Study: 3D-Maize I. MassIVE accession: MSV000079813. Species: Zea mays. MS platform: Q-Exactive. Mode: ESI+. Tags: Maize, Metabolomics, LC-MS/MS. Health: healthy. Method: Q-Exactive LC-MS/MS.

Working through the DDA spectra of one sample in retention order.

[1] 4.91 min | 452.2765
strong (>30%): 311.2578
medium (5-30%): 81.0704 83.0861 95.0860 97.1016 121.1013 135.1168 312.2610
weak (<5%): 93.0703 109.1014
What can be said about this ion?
Lipid: LPE 16:1 (C21H42NO7P, [M+H]+).
Peak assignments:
- 81.0704 C6H9+
- 83.0861 C6H11+
- 93.0703 C7H9+
- 95.0860 C7H11+
- 97.1016 C7H13+
- 109.1014 C8H13+
- 121.1013 C9H13+
- 135.1168 C10H15+
- 311.2578 C19H35O3+

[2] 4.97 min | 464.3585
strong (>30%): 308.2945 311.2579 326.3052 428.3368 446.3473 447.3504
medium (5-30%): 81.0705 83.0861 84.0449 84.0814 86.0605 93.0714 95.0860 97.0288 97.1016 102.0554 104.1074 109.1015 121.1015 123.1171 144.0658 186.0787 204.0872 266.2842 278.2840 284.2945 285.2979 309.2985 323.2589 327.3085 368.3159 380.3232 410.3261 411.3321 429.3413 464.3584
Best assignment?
Likely formula C24H49NO7 ([M+H]+, ion C24H50NO7+). Confidence 0.94.
Peak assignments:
- 81.0705 C6H9+
- 83.0861 C6H11+
- 84.0449 C4H6NO+
- 84.0814 C5H10N+
- 86.0605 C4H8NO+
- 95.0860 C7H11+
- 97.0288 C5H5O2+
- 97.1016 C7H13+
- 102.0554 C4H8NO2+
- 104.1074 C5H14NO+
- 109.1015 C8H13+
- 121.1015 C9H13+
- 123.1171 C9H15+
- 144.0658 C6H10NO3+
- 204.0872 C8H14NO5+
- 266.2842 C18H36N+
- 284.2945 C18H38NO+
- 326.3052 C20H40NO2+
- 368.3159 C22H42NO3+
- 410.3261 C24H44NO4+
- 428.3368 C24H46NO5+
- 446.3473 C24H48NO6+
- 464.3584 C24H50NO7+ (precursor)

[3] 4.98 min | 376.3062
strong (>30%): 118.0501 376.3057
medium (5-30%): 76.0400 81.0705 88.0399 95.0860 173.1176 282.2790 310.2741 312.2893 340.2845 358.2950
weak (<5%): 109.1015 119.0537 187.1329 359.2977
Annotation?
Likely formula C20H41NO5 ([M+H]+, ion C20H42NO5+). Confidence 0.94.
Candidates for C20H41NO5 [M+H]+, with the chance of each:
- 15% CCCCCCCCCCCCCCC(O)C(O)C(CO)NCC(=O)O (in silico)
- 85% not listed
Peak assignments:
- 76.0400 C2H6NO2+
- 81.0705 C6H9+
- 88.0399 C3H6NO2+
- 95.0860 C7H11+
- 109.1015 C8H13+
- 118.0501 C4H8NO3+
- 173.1176 C9H17O3+
- 187.1329 C10H19O3+
- 282.2790 C18H36NO+
- 310.2741 C19H36NO2+
- 312.2893 C19H38NO2+
- 340.2845 C20H38NO3+
- 358.2950 C20H40NO4+
- 376.3057 C20H42NO5+ (precursor)

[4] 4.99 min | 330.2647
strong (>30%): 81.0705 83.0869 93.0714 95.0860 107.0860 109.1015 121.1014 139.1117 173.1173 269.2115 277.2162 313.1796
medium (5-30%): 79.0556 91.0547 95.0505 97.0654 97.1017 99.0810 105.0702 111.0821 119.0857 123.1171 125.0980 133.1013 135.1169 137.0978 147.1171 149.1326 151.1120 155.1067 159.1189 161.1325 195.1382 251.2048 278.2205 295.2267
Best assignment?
Likely formula C18H32O4 ([M+NH4]+, ion C18H36NO4+). Confidence 0.94.
Peak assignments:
- 81.0705 C6H9+
- 91.0547 C7H7+
- 95.0860 C7H11+
- 97.0654 C6H9O+
- 97.1017 C7H13+
- 99.0810 C6H11O+
- 105.0702 C8H9+
- 107.0860 C8H11+
- 109.1015 C8H13+
- 119.0857 C9H11+
- 121.1014 C9H13+
- 123.1171 C9H15+
- 133.1013 C10H13+
- 135.1169 C10H15+
- 139.1117 C9H15O+
- 147.1171 C11H15+
- 149.1326 C11H17+
- 151.1120 C10H15O+
- 155.1067 C9H15O2+
- 161.1325 C12H17+
- 173.1173 C9H17O3+
- 269.2115 C16H29O3+
- 277.2162 C18H29O2+
- 295.2267 C18H31O3+

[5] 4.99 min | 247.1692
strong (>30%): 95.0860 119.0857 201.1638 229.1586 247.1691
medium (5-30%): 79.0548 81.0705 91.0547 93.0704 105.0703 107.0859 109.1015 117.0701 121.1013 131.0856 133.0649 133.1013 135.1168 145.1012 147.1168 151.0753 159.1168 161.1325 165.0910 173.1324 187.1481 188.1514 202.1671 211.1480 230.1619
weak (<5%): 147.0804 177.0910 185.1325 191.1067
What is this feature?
Ion formula C16H23O2+; adduct and structure open. Confidence 1.00.
Peak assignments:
- 79.0548 C6H7+
- 81.0705 C6H9+
- 91.0547 C7H7+
- 93.0704 C7H9+
- 95.0860 C7H11+
- 105.0703 C8H9+
- 107.0859 C8H11+
- 109.1015 C8H13+
- 117.0701 C9H9+
- 119.0857 C9H11+
- 121.1013 C9H13+
- 131.0856 C10H11+
- 133.0649 C9H9O+
- 133.1013 C10H13+
- 135.1168 C10H15+
- 145.1012 C11H13+
- 147.0804 C10H11O+
- 147.1168 C11H15+
- 151.0753 C9H11O2+
- 159.1168 C12H15+
- 161.1325 C12H17+
- 165.0910 C10H13O2+
- 173.1324 C13H17+
- 177.0910 C11H13O2+
- 185.1325 C14H17+
- 187.1481 C14H19+
- 191.1067 C12H15O2+
- 201.1638 C15H21+
- 211.1480 C16H19+
- 229.1586 C16H21O+
- 247.1691 C16H23O2+ (precursor)

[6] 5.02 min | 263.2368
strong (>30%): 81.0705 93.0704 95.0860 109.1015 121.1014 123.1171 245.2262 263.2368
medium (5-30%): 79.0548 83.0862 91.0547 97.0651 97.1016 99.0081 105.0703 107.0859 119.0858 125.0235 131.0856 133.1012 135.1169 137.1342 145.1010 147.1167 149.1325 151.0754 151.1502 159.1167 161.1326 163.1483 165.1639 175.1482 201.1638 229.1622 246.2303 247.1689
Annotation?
Ion formula C18H31O+; adduct and structure open. Confidence 0.99.
Peak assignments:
- 79.0548 C6H7+
- 81.0705 C6H9+
- 83.0862 C6H11+
- 91.0547 C7H7+
- 93.0704 C7H9+
- 95.0860 C7H11+
- 97.0651 C6H9O+
- 97.1016 C7H13+
- 105.0703 C8H9+
- 107.0859 C8H11+
- 109.1015 C8H13+
- 119.0858 C9H11+
- 121.1014 C9H13+
- 123.1171 C9H15+
- 131.0856 C10H11+
- 133.1012 C10H13+
- 135.1169 C10H15+
- 147.1167 C11H15+
- 149.1325 C11H17+
- 161.1326 C12H17+
- 163.1483 C12H19+
- 165.1639 C12H21+
- 175.1482 C13H19+
- 201.1638 C15H21+
- 245.2262 C18H29+
- 263.2368 C18H31O+ (precursor)

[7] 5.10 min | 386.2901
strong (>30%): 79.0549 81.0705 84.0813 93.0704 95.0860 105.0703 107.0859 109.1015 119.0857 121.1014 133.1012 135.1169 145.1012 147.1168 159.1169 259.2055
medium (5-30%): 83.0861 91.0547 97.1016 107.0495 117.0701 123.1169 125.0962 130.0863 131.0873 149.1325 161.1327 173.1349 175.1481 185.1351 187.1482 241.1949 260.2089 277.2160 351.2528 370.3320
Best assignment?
Ion formula C21H40NO5+; adduct and structure open. Likely class: Fatty Acyls. Confidence 0.99.
Peak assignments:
- 79.0549 C6H7+
- 81.0705 C6H9+
- 83.0861 C6H11+
- 91.0547 C7H7+
- 93.0704 C7H9+
- 95.0860 C7H11+
- 97.1016 C7H13+
- 105.0703 C8H9+
- 107.0495 C7H7O+
- 107.0859 C8H11+
- 109.1015 C8H13+
- 117.0701 C9H9+
- 119.0857 C9H11+
- 121.1014 C9H13+
- 123.1169 C9H15+
- 125.0962 C8H13O+
- 133.1012 C10H13+
- 135.1169 C10H15+
- 145.1012 C11H13+
- 147.1168 C11H15+
- 149.1325 C11H17+
- 159.1169 C12H15+
- 161.1327 C12H17+
- 175.1481 C13H19+
- 187.1482 C14H19+
- 241.1949 C18H25+
- 259.2055 C18H27O+
- 277.2160 C18H29O2+
- 351.2528 C21H35O4+

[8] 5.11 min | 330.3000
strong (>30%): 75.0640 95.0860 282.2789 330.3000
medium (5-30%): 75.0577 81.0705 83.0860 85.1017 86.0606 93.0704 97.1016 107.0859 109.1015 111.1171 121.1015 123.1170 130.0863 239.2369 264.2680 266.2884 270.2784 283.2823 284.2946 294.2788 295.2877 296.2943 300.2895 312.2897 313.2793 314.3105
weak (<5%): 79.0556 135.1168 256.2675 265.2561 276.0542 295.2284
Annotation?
Ion formula C19H40NO3+; adduct and structure open. Confidence 0.99.
Peak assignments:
- 81.0705 C6H9+
- 83.0860 C6H11+
- 85.1017 C6H13+
- 86.0606 C4H8NO+
- 93.0704 C7H9+
- 95.0860 C7H11+
- 97.1016 C7H13+
- 107.0859 C8H11+
- 109.1015 C8H13+
- 111.1171 C8H15+
- 121.1015 C9H13+
- 123.1170 C9H15+
- 130.0863 C6H12NO2+
- 135.1168 C10H15+
- 239.2369 C16H31O+
- 264.2680 C18H34N+
- 270.2784 C17H36NO+
- 282.2789 C18H36NO+
- 284.2946 C18H38NO+
- 294.2788 C19H36NO+
- 300.2895 C18H38NO2+
- 312.2897 C19H38NO2+
- 330.3000 C19H40NO3+ (precursor)

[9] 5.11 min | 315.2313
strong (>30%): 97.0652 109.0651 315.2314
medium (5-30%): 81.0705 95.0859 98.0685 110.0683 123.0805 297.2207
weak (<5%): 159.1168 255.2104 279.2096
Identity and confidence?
Neutral formula C21H30O2 ([M+H]+); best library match progesterone, SMILES CC(=O)C1CCC2C3CCC4=CC(=O)CCC4(C)C3CCC12C. Ambiguous: CC(=O)C1CCC2C3CC=C4CC(=O)CCC4(C)C3CCC12C fits too. (Steroids and steroid derivatives).
Peak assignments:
- 81.0705 C6H9+
- 95.0859 C7H11+
- 97.0652 C6H9O+
- 109.0651 C7H9O+
- 123.0805 C8H11O+
- 159.1168 C12H15+
- 255.2104 C19H27+
- 297.2207 C21H29O+
- 315.2314 C21H31O2+ (precursor)

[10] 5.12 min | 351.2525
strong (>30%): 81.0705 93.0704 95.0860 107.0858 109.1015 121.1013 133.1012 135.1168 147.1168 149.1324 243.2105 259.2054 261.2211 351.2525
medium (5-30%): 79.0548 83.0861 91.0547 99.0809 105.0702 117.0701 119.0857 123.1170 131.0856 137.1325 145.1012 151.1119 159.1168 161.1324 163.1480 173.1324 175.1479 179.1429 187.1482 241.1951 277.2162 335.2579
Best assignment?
Ion formula C21H35O4+; adduct and structure open. Confidence 0.99. Co-elutes with 7, which gives this ion as a fragment: possibly formed in the source.
Peak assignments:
- 79.0548 C6H7+
- 81.0705 C6H9+
- 83.0861 C6H11+
- 91.0547 C7H7+
- 93.0704 C7H9+
- 95.0860 C7H11+
- 99.0809 C6H11O+
- 105.0702 C8H9+
- 107.0858 C8H11+
- 109.1015 C8H13+
- 117.0701 C9H9+
- 119.0857 C9H11+
- 121.1013 C9H13+
- 123.1170 C9H15+
- 131.0856 C10H11+
- 133.1012 C10H13+
- 135.1168 C10H15+
- 137.1325 C10H17+
- 145.1012 C11H13+
- 147.1168 C11H15+
- 149.1324 C11H17+
- 151.1119 C10H15O+
- 159.1168 C12H15+
- 161.1324 C12H17+
- 163.1480 C12H19+
- 173.1324 C13H17+
- 175.1479 C13H19+
- 179.1429 C12H19O+
- 187.1482 C14H19+
- 241.1951 C18H25+
- 243.2105 C18H27+
- 259.2054 C18H27O+
- 261.2211 C18H29O+
- 277.2162 C18H29O2+
- 351.2525 C21H35O4+ (precursor)

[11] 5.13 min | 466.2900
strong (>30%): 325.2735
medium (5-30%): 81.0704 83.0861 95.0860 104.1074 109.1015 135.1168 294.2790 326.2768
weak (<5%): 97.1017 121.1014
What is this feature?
Level 3: LPE 17:1 | C22H44NO7P | [M+H]+. Double-bond position and branching are not determined.
Peak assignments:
- 81.0704 C6H9+
- 83.0861 C6H11+
- 95.0860 C7H11+
- 97.1017 C7H13+
- 109.1015 C8H13+
- 121.1014 C9H13+
- 135.1168 C10H15+
- 294.2790 C19H36NO+
- 325.2735 C20H37O3+

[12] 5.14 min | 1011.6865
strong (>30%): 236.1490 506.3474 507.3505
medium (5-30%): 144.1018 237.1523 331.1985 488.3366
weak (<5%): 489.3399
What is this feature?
Ion formula C58H95N2O12+; adduct and structure open. Confidence 0.97.
Peak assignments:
- 144.1018 C7H14NO2+
- 236.1490 C10H22NO5+
- 488.3366 C29H46NO5+
- 506.3474 C29H48NO6+

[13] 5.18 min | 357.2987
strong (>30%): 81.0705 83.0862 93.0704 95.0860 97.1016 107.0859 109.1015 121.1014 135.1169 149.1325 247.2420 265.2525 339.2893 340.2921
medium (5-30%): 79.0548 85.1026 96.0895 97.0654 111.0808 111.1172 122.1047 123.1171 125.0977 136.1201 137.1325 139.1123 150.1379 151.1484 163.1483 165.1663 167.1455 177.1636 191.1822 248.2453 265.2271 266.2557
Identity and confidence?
C21H40O4, seen as [M+H]+: MG 18:1. (monoacylglycerol).
Peak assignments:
- 81.0705 C6H9+
- 83.0862 C6H11+
- 93.0704 C7H9+
- 95.0860 C7H11+
- 97.0654 C6H9O+
- 97.1016 C7H13+
- 107.0859 C8H11+
- 109.1015 C8H13+
- 111.0808 C7H11O+
- 111.1172 C8H15+
- 121.1014 C9H13+
- 123.1171 C9H15+
- 135.1169 C10H15+
- 137.1325 C10H17+
- 139.1123 C9H15O+
- 149.1325 C11H17+
- 151.1484 C11H19+
- 163.1483 C12H19+
- 177.1636 C13H21+
- 247.2420 C18H31+
- 265.2525 C18H33O+
- 339.2893 C21H39O3+

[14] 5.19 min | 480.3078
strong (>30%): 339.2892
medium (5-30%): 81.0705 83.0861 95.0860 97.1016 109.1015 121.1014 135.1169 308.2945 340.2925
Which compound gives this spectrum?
lysophosphatidylethanolamine; LPE 18:1; C23H46NO7P; [M+H]+.
Peak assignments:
- 81.0705 C6H9+
- 83.0861 C6H11+
- 95.0860 C7H11+
- 97.1016 C7H13+
- 109.1015 C8H13+
- 121.1014 C9H13+
- 135.1169 C10H15+
- 308.2945 C20H38NO+
- 339.2892 C21H39O3+

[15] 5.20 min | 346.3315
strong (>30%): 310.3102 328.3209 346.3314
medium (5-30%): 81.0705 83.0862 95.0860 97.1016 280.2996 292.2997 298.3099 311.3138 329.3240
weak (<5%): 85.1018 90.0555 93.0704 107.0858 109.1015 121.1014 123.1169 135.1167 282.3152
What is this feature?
Likely formula C20H43NO3 ([M+H]+, ion C20H44NO3+). Confidence 0.95.
Peak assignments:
- 81.0705 C6H9+
- 83.0862 C6H11+
- 85.1018 C6H13+
- 90.0555 C3H8NO2+
- 93.0704 C7H9+
- 95.0860 C7H11+
- 97.1016 C7H13+
- 107.0858 C8H11+
- 109.1015 C8H13+
- 121.1014 C9H13+
- 123.1169 C9H15+
- 135.1167 C10H15+
- 280.2996 C19H38N+
- 282.3152 C19H40N+
- 292.2997 C20H38N+
- 298.3099 C19H40NO+
- 310.3102 C20H40NO+
- 328.3209 C20H42NO2+
- 346.3314 C20H44NO3+ (precursor)

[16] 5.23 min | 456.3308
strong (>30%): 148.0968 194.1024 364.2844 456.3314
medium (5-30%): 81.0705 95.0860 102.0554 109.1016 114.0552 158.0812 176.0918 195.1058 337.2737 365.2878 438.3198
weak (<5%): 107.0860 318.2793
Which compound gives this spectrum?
Likely formula C25H45NO6 ([M+H]+, ion C25H46NO6+). Confidence 0.93.
Peak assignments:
- 81.0705 C6H9+
- 95.0860 C7H11+
- 102.0554 C4H8NO2+
- 107.0860 C8H11+
- 109.1016 C8H13+
- 114.0552 C5H8NO2+
- 148.0968 C6H14NO3+
- 158.0812 C7H12NO3+
- 176.0918 C7H14NO4+
- 194.1024 C7H16NO5+
- 318.2793 C21H36NO+
- 337.2737 C21H37O3+
- 364.2844 C22H38NO3+
- 456.3314 C25H46NO6+ (precursor)

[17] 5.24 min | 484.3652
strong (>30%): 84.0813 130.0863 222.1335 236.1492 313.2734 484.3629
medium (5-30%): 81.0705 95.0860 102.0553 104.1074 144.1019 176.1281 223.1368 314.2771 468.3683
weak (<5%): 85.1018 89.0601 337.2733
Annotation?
lyso-DGTS or lyso-DGTA betaine lipid; LDGTS 17:2; C27H49NO6; [M+H]+.
Peak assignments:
- 81.0705 C6H9+
- 84.0813 C5H10N+
- 85.1018 C6H13+
- 95.0860 C7H11+
- 102.0553 C4H8NO2+
- 130.0863 C6H12NO2+
- 144.1019 C7H14NO2+
- 176.1281 C8H18NO3+
- 222.1335 C9H20NO5+
- 236.1492 C10H22NO5+
- 313.2734 C19H37O3+
- 337.2733 C21H37O3+
- 484.3629 C27H50NO6+ (precursor)

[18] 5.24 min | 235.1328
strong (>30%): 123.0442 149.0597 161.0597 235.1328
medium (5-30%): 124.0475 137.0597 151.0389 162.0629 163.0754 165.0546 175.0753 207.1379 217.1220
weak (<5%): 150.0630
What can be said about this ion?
Ion formula C14H19O3+; adduct and structure open. Confidence 1.00.
Peak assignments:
- 123.0442 C7H7O2+
- 137.0597 C8H9O2+
- 149.0597 C9H9O2+
- 151.0389 C8H7O3+
- 161.0597 C10H9O2+
- 163.0754 C10H11O2+
- 165.0546 C9H9O3+
- 175.0753 C11H11O2+
- 207.1379 C13H19O2+
- 217.1220 C14H17O2+
- 235.1328 C14H19O3+ (precursor)
